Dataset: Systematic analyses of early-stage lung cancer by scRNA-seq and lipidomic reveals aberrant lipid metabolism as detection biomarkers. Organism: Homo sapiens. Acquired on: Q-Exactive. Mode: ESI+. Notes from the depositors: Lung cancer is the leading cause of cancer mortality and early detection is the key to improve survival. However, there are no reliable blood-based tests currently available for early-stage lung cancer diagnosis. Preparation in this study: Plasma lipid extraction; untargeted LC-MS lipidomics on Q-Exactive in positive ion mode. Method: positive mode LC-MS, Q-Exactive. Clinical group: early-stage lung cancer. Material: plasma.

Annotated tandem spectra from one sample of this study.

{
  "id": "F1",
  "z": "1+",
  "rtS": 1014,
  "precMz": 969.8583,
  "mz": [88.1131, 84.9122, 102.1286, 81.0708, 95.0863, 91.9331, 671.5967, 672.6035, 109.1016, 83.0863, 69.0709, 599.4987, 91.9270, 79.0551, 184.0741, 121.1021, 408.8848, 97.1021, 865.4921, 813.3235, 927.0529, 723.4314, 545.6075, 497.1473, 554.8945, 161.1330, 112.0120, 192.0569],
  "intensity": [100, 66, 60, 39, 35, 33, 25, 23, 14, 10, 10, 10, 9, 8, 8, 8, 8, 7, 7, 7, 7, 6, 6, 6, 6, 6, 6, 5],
  "ann": ["C5H14N+", "", "C6H16N+", "C6H9+", "C7H11+", "", "", "", "C8H13+", "C6H11+", "C5H9+", "", "", "C6H7+", "", "C9H13+", "", "C7H13+", "", "", "", "", "C39H77+", "", "", "C12H17+", "", ""]
}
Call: The ion is C61H113N2O6+. Another ion of the same compound would help confirm this. Confidence 0.91.

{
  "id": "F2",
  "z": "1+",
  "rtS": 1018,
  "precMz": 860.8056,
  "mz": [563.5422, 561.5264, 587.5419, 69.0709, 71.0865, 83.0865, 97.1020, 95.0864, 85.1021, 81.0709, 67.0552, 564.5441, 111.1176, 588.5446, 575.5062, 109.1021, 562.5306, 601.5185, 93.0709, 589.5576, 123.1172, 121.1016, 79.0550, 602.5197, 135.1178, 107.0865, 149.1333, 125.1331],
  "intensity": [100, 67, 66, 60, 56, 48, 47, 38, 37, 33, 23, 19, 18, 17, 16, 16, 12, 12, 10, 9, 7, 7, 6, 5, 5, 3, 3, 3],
  "ann": ["C37H71O3+", "C37H69O3+", "C39H71O3+", "C5H9+", "C5H11+", "C6H11+", "C7H13+", "C7H11+", "C6H13+", "C6H9+", "C5H7+", "", "C8H15+", "", "C37H67O4+", "C8H13+", "", "", "C7H9+", "C39H73O3+", "C9H15+", "C9H13+", "C6H7+", "", "C10H15+", "", "", ""]
}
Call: Likely formula C55H102O5 ([M+NH4]+, ion C55H106NO5+). Likely class: Glycerolipids. Confidence 0.97.

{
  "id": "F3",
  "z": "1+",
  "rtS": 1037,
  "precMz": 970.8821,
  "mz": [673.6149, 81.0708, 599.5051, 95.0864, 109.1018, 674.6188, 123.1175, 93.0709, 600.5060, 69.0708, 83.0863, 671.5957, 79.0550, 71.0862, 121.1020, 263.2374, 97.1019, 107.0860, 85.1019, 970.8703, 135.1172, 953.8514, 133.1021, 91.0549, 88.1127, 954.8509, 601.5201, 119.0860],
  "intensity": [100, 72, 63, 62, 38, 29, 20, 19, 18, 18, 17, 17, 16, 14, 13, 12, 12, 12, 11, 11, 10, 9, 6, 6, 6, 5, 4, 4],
  "ann": ["C44H81O4+", "C6H9+", "C39H67O4+", "C7H11+", "C8H13+", "", "C9H15+", "C7H9+", "", "C5H9+", "C6H11+", "", "C6H7+", "C5H11+", "C9H13+", "C18H31O+", "C7H13+", "C8H11+", "C6H13+", "", "C10H15+", "", "C10H13+", "C7H7+", "C5H14N+", "C61H112NO6+ (CH4 lost)", "C39H69O4+", "C9H11+"]
}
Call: [M+NH4]+ of TG 59:4, C62H112O6 (rule-based lipid annotation).
